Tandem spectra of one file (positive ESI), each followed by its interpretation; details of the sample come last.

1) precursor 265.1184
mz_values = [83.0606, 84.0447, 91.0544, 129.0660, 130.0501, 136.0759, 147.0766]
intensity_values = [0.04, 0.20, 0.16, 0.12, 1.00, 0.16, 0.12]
annotation = ["C4H7N2+", "C4H6NO+", "C7H7+ benzyl/tropylium", "C5H9N2O2+", "C5H8NO3+ from *C(CCC(N)=O)C(=O)O", "C8H10NO+ from *NC(=O)Cc1ccccc1", "C5H11N2O3+ from *NC(CCC(N)=O)C(=O)O"]
Result: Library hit: Phenylacetylglutamine; C13H16N2O4; [M+H]+; NC(=O)CCC(NC(=O)Cc1ccccc1)C(=O)O. Isomers are not excluded. Compound class: Organic acids and derivatives / Carboxylic acids and derivatives. tR 273 s.

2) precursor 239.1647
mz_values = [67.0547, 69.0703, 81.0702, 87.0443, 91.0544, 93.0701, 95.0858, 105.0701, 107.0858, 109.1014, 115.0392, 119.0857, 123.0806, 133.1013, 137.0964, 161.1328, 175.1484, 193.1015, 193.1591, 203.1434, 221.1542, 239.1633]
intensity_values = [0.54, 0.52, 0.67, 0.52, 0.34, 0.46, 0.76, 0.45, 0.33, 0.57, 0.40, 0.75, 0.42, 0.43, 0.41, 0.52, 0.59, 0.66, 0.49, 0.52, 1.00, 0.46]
annotation = ["C5H7+", "C5H9+", "C6H9+", "C4H7O2+", "C7H7+", "C7H9+", "C7H11+", "C8H9+", "C8H11+", "C8H13+", "C5H7O3+", "C9H11+", "C8H11O+", "C10H13+", "C9H13O+", "C12H17+", "C13H19+", "", "C13H21O+", "C14H19O+", "C14H21O2+", "C14H23O3+ precursor"]
Result: Ion formula C14H23O3+; adduct and structure open. Estimated probability 1.00. tR 254 s.

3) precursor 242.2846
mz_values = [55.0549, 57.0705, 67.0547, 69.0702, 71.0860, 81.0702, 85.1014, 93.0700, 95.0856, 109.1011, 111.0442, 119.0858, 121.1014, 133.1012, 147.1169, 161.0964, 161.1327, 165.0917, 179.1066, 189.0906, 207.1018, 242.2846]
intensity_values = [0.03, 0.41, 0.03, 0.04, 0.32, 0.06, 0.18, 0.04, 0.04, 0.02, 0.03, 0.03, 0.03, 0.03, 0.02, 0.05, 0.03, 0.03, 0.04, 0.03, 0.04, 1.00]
annotation = ["C4H7+", "C4H9+", "", "C5H9+", "C5H11+", "", "C6H13+", "", "", "", "", "", "", "", "", "", "", "", "", "", "", "C16H36N+ precursor"]
Result: Ion formula C16H36N+; adduct and structure open. Class: Organonitrogen compounds. Estimated probability 1.00. tR 279 s.

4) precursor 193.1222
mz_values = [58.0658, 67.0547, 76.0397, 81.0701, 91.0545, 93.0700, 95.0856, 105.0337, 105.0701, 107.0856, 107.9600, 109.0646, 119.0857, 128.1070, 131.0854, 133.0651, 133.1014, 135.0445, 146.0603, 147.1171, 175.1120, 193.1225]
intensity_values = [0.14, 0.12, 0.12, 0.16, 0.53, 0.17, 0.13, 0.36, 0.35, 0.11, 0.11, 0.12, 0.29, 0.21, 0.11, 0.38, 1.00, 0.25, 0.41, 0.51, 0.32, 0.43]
annotation = ["", "C5H7+", "", "C6H9+", "C7H7+", "C7H9+", "C7H11+", "C7H5O+", "C8H9+", "C8H11+", "", "C7H9O+", "C9H11+", "", "C10H11+", "C9H9O+", "C10H13+", "C8H7O2+", "", "C11H15+", "C12H15O+", "C12H17O2+ precursor"]
Result: Ion formula C12H17O2+; adduct and structure open. Estimated probability 1.00. tR 272 s.
Ranked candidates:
- Jasmonic acid, CCC=CCC1C(=O)CCC1CC(=O)O as [M+H-H2O]+: 0.27
- CC1(C)C2CC=C(C=CC(=O)O)C1C2 as [M+H]+: 0.08
- not listed: 0.65

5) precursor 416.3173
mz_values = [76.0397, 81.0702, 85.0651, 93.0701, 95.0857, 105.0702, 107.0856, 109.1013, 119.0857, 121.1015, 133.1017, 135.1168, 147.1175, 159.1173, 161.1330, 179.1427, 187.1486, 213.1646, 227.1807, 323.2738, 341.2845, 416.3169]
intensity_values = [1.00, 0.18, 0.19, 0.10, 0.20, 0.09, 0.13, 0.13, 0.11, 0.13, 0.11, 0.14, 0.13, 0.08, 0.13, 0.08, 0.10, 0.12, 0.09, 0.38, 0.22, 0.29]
annotation = ["C2H6NO2+", "C6H9+", "C5H9O+", "C7H9+", "C7H11+", "C8H9+", "C8H11+", "C8H13+", "C9H11+", "C9H13+", "C10H13+", "C10H15+", "C11H15+", "C12H15+", "C12H17+", "", "C14H19+", "C16H21+", "C17H23+", "C24H35+", "C24H37O+", "C26H42NO3+ precursor"]
Result: Level 2: Glycolithocholic acid | C26H43NO4 | [M+H-H2O]+ | CC(CCC(=O)NCC(=O)O)C1CCC2C3CCC4CC(O)CCC4(C)C3CCC12C Regioisomers cannot be ruled out by MS2. (Steroids and steroid derivatives). tR 274 s.

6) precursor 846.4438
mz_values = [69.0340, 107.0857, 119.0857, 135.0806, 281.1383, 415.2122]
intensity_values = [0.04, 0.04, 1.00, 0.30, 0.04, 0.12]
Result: No annotation. tR 290 s.

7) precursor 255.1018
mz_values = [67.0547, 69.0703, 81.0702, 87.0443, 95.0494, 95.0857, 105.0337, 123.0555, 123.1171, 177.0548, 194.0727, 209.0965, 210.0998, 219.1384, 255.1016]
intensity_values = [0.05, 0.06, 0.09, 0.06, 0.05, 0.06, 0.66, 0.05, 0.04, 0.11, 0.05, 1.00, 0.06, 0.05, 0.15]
annotation = ["", "", "", "", "C6H7O+", "", "C7H5O+", "", "", "C10H9O3+", "", "C15H13O+", "", "", "C16H15O3+ precursor"]
Result: Level 3: C16H14O3 | [M+H]+ | Ketoprofen or isomer | CC(C(=O)O)c1cccc(C(=O)c2ccccc2)c1. Class: Benzene and substituted derivatives. tR 260 s.

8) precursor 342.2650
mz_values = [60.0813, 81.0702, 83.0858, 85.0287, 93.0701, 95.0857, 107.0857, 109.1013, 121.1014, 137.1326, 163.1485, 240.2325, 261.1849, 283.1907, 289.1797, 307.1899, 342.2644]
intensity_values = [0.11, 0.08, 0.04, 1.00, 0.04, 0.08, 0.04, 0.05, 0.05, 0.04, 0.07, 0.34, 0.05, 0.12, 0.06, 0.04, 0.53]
annotation = ["C3H10N+", "C6H9+", "C6H11+", "C4H5O2+", "C7H9+", "C7H11+", "C8H11+", "C8H13+", "C9H13+", "C10H17+", "C12H19+", "C15H30NO+", "C17H25O2+", "C16H27O4+", "", "", "C19H36NO4+ precursor"]
Result: acylcarnitine; CAR 12:1; C19H35NO4; [M+H]+. Double-bond position and branching are not determined. tR 254 s.

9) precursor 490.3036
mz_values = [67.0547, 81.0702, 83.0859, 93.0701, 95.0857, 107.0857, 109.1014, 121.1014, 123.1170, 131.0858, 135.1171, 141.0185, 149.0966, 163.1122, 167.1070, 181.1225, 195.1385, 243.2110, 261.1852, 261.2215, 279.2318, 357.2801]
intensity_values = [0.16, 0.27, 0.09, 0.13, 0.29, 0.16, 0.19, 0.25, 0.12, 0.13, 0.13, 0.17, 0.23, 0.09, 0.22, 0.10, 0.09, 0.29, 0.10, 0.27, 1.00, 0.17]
annotation = ["C5H7+", "C6H9+", "C6H11+", "C7H9+", "C7H11+", "C8H11+", "C8H13+", "C9H13+", "C9H15+", "C10H11+", "C10H15+", "C6H5O4+", "C10H13O+", "C11H15O+", "C10H15O2+", "C11H17O2+", "C12H19O2+", "C18H27+", "C17H25O2+", "C18H29O+", "C18H31O2+", ""]
Result: Ion C24H44NO9+, likely [M+NH4]+ of C24H40O9; structure open. Class: Fatty Acyls. Estimated probability 0.98. tR 259 s.

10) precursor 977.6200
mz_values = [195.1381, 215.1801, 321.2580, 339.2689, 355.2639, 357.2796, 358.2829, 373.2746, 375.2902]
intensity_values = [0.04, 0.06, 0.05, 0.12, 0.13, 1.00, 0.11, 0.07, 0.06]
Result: No confident match or formula. tR 258 s.

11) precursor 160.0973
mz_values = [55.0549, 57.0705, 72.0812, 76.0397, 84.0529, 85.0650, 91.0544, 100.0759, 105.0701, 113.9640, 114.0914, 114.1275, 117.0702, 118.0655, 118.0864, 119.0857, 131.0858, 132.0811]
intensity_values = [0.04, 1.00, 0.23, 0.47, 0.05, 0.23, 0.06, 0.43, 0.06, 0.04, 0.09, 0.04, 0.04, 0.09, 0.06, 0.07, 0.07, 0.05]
annotation = ["C4H7+", "C4H9+", "C4H10N+", "C2H6NO2+", "", "C5H9O+", "", "C5H10NO+", "", "", "C6H12NO+", "", "", "", "C5H12NO2+", "", "", ""]
Result: Ion C7H14NO3+, likely [M+H]+ of C7H13NO3; structure open. Class: Carboxylic acids and derivatives. Estimated probability 0.96. tR 292 s.
Ranked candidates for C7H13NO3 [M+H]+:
- Gly-C5:0, CCCCC(=O)NCC(=O)O: 0.10
- Isovalerylglycine, CC(C)CC(=O)NCC(=O)O: 0.08
- not listed: 0.82

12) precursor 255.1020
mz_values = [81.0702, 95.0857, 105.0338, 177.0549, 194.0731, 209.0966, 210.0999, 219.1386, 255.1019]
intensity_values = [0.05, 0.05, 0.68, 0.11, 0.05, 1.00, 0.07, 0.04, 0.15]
annotation = ["", "", "C7H5O+", "C10H9O3+", "", "C15H13O+", "", "", "C16H15O3+ precursor"]
Result: Formula C16H14O3, ion [M+H]+. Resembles Ketoprofen (CC(C(=O)O)c1cccc(C(=O)c2ccccc2)c1) but not peak for peak; possibly an isomer. Class: Benzenoids / Benzene and substituted derivatives. tR 270 s.

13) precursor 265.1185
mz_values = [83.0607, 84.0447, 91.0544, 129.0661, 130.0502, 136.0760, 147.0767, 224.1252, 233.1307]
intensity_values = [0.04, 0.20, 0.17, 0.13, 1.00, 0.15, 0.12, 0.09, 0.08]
annotation = ["C4H7N2+", "C4H6NO+", "C7H7+ benzyl/tropylium", "C5H9N2O2+", "C5H8NO3+ from *C(CCC(N)=O)C(=O)O", "C8H10NO+ from *NC(=O)Cc1ccccc1", "C5H11N2O3+ from *NC(CCC(N)=O)C(=O)O", "", ""]
Result: C13H16N2O4, seen as [M+H]+. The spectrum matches Phenylacetylglutamine, O=C(O)C(CCC(N)=O)NC(=O)Cc1ccccc1 (MSI level 2). Compound class: Carboxylic acids and derivatives. tR 262 s.

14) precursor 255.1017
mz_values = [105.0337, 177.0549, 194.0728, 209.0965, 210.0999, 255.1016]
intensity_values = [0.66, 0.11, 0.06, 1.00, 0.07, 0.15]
annotation = ["C7H5O+ benzoyl", "C10H9O3+ from *C(=O)c1cccc(C(C)C(=O)O)c1", "", "C15H13O+", "", "C16H15O3+ precursor"]
Result: [M+H]+, C16H14O3, CC(C(=O)O)c1cccc(C(=O)c2ccccc2)c1, Ketoprofen [level 2] Stereochemistry is not determined. Class: Benzene and substituted derivatives. tR 281 s.

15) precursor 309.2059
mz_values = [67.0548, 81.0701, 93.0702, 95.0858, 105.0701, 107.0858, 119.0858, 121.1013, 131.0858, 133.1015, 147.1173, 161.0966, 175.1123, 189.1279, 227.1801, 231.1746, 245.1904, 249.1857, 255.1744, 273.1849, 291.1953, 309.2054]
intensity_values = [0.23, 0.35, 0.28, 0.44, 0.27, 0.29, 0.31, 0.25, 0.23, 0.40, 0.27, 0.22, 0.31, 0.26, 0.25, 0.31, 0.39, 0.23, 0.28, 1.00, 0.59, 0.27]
annotation = ["C5H7+", "C6H9+", "C7H9+", "C7H11+", "C8H9+", "C8H11+", "C9H11+", "C9H13+", "C10H11+", "C10H13+", "C11H15+", "C11H13O+", "C12H15O+", "C13H17O+", "C17H23+", "C16H23O+", "C17H25O+", "C16H25O2+", "C18H23O+", "C18H25O2+", "C18H27O3+", "C18H29O4+ precursor"]
Result: Ion formula C18H29O4+; adduct and structure open. Estimated probability 1.00. tR 261 s.

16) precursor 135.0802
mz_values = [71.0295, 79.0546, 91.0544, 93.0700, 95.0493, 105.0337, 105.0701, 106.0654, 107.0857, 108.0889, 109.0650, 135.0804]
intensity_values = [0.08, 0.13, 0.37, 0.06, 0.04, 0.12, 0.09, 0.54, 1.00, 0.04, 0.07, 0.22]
annotation = ["", "C6H7+", "C7H7+", "C7H9+", "C6H7O+", "C7H5O+", "C8H9+", "", "C8H11+", "", "C7H9O+", "C9H11O+ precursor"]
Result: Ion formula C9H11O+; adduct and structure open. Class: Benzene and substituted derivatives. Estimated probability 1.00. tR 291 s.

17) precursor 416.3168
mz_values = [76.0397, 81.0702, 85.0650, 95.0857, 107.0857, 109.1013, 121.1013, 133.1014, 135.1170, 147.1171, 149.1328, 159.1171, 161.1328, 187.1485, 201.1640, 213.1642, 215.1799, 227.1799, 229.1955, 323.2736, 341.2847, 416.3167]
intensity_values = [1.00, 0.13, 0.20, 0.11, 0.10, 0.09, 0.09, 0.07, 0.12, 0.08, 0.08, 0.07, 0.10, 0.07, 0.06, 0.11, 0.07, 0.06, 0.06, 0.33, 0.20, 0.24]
annotation = ["C2H6NO2+", "C6H9+", "C5H9O+", "C7H11+", "C8H11+", "C8H13+", "C9H13+", "C10H13+", "C10H15+", "C11H15+", "C11H17+", "C12H15+", "C12H17+", "C14H19+", "", "C16H21+", "C16H23+", "C17H23+", "", "C24H35+", "C24H37O+", "C26H42NO3+ precursor"]
Result: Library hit: Glycolithocholic acid; C26H43NO4; [M+H-H2O]+; CC(CCC(=O)NCC(=O)O)C1CCC2C3CCC4CC(O)CCC4(C)C3CCC12C. Class: Lipids and lipid-like molecules / Steroids and steroid derivatives. tR 262 s.

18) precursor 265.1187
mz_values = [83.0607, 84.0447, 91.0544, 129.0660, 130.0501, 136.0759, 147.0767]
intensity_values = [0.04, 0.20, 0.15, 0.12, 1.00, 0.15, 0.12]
annotation = ["C4H7N2+", "C4H6NO+", "C7H7+ benzyl/tropylium", "C5H9N2O2+", "C5H8NO3+ from *C(CCC(N)=O)C(=O)O", "C8H10NO+ from *NC(=O)Cc1ccccc1", "C5H11N2O3+ from *NC(CCC(N)=O)C(=O)O"]
Result: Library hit: Phenylacetylglutamine; C13H16N2O4; [M+H]+; NC(=O)CCC(NC(=O)Cc1ccccc1)C(=O)O. No standard was run, so an isomer is possible. Belongs to Organic acids and derivatives > Carboxylic acids and derivatives. tR 284 s.

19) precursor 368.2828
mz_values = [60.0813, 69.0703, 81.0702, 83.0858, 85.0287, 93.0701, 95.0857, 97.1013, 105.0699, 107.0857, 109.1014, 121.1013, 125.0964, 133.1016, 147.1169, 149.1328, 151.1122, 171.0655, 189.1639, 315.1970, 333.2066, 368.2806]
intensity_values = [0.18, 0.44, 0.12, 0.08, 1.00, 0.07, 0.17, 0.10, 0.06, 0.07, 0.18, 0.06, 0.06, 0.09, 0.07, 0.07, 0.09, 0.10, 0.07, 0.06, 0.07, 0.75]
annotation = ["C3H10N+", "C5H9+", "C6H9+", "C6H11+", "C4H5O2+", "C7H9+", "C7H11+", "C7H13+", "C8H9+", "C8H11+", "C8H13+", "C9H13+", "C8H13O+", "C10H13+", "C11H15+", "C11H17+", "C10H15O+", "C8H11O4+", "C14H21+", "", "", "C21H38NO4+ precursor"]
Result: Ion formula C21H38NO4+; adduct and structure open. Class: Fatty Acyls. Estimated probability 1.00. tR 269 s.

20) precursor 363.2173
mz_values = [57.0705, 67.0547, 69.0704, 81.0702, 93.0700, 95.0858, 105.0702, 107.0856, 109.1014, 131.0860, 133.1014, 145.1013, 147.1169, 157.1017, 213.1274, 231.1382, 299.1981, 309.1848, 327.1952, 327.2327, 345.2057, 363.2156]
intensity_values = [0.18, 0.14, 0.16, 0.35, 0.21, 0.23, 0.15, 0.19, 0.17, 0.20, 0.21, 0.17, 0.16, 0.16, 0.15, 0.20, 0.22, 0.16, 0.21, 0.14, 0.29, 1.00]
annotation = ["C4H9+", "C5H7+", "C5H9+", "C6H9+", "C7H9+", "C7H11+", "C8H9+", "C8H11+", "C8H13+", "C10H11+", "C10H13+", "C11H13+", "C11H15+", "C12H13+", "C15H17O+", "C15H19O2+", "", "C21H25O2+", "C21H27O3+", "", "C21H29O4+", "C21H31O5+ precursor"]
Result: Ion C21H31O5+, likely [M+H]+ of C21H30O5; structure open. Estimated probability 0.82. tR 269 s.
Ranked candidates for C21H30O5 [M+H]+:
- C=C1CC2OC2(C)C(C)(O)CCC2C(=CC=CC(C)(C)O)C(=O)OCC12: 0.06
- CC1(C=CC(=O)O)CCC2C(C)(CC3OC(=O)C4(C)CCCC2(C)C34)O1: 0.05
- CC1(O)OC23CCC1C2(C(=O)O)CCC1C3CC=C2CC(O)CCC21C: 0.04
- Hirundigenin, CC12OCC3OC4(O)C5CC=C6CC(O)CCC6(C)C5CCC4(CO1)C32: 0.03
- not listed: 0.82

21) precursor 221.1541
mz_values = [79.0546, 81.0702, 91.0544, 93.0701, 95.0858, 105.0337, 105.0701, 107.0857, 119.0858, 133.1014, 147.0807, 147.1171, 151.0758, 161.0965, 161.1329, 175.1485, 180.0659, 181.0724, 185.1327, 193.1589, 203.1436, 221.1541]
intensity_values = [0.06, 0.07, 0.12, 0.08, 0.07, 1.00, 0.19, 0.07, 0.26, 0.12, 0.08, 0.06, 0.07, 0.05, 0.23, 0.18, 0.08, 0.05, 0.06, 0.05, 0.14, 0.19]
annotation = ["C6H7+", "C6H9+", "C7H7+", "C7H9+", "C7H11+", "C7H5O+", "C8H9+", "C8H11+", "C9H11+", "C10H13+", "C10H11O+", "C11H15+", "C9H11O2+", "C11H13O+", "C12H17+", "C13H19+", "", "", "C14H17+", "C13H21O+", "C14H19O+", "C14H21O2+ precursor"]
Result: Ion C14H21O2+, likely [M+H]+ of C14H20O2; structure open. Estimated probability 0.78. tR 262 s.

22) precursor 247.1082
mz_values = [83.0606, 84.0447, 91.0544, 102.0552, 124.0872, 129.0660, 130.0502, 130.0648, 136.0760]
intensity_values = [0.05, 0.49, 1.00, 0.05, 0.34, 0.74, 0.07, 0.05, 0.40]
annotation = ["C4H7N2+", "C4H6NO+", "C7H7+ benzyl/tropylium", "", "", "C5H9N2O2+ from *NC1CCC(=O)NC1=O", "", "", "C8H10NO+ from *NC(=O)Cc1ccccc1"]
Result: [M+H]+ of Antineoplaston A10 (C13H14N2O3); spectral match. O=C1CCC(NC(=O)Cc2ccccc2)C(=O)N1. Compound class: Organic acids and derivatives / Carboxylic acids and derivatives. tR 294 s.

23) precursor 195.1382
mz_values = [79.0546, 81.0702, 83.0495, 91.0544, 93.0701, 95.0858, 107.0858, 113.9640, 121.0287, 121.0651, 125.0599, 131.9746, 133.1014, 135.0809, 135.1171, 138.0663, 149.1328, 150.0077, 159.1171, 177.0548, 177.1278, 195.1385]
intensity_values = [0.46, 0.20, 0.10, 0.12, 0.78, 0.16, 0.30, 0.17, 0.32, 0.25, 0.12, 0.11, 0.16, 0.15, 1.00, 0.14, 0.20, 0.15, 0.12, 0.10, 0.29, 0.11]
annotation = ["C6H7+", "C6H9+", "C5H7O+", "C7H7+", "C7H9+", "C7H11+", "C8H11+", "", "", "C8H9O+", "C7H9O2+", "", "C10H13+", "C9H11O+", "C10H15+", "", "C11H17+", "", "C12H15+", "", "C12H17O+", "C12H19O2+ precursor"]
Result: Ion formula C12H19O2+; adduct and structure open. Estimated probability 1.00. tR 264 s.

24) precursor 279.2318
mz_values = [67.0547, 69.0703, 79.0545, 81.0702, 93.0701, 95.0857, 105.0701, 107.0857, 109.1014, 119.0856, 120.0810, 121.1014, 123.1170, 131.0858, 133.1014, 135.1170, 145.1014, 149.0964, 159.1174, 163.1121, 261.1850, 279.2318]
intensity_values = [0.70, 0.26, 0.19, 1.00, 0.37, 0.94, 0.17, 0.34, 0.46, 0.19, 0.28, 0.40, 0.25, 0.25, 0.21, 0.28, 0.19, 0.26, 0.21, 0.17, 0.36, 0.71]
annotation = ["C5H7+", "C5H9+", "C6H7+", "C6H9+", "C7H9+", "C7H11+", "C8H9+", "C8H11+", "C8H13+", "C9H11+", "", "C9H13+", "C9H15+", "C10H11+", "C10H13+", "C10H15+", "C11H13+", "C10H13O+", "", "C11H15O+", "", "C18H31O2+ precursor"]
Result: C18H30O2, [M+H]+: FA 18:3 or an isomer (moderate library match). Double-bond position and branching are not determined. (fatty acid). tR 255 s.

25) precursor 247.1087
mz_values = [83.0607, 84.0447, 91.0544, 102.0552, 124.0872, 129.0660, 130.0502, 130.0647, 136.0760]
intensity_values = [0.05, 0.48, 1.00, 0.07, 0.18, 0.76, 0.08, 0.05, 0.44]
annotation = ["C4H7N2+", "C4H6NO+", "C7H7+ benzyl/tropylium", "", "", "C5H9N2O2+ from *NC1CCC(=O)NC1=O", "", "", "C8H10NO+ from *NC(=O)Cc1ccccc1"]
Result: Antineoplaston A10, C13H14N2O3, [M+H]+, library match (level 2). SMILES O=C1CCC(NC(=O)Cc2ccccc2)C(=O)N1. (Organic acids and derivatives / Carboxylic acids and derivatives). tR 270 s.

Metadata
Species: Homo sapiens
Instrument: Q Exactive
Clinical group: healthy
Material: urine
Extract: methanol
Method: C18 positive ESI, Q Exactive
Study: Amerindians UrbanizationGradient
Keywords: feces, urine, skin, urban
Accession: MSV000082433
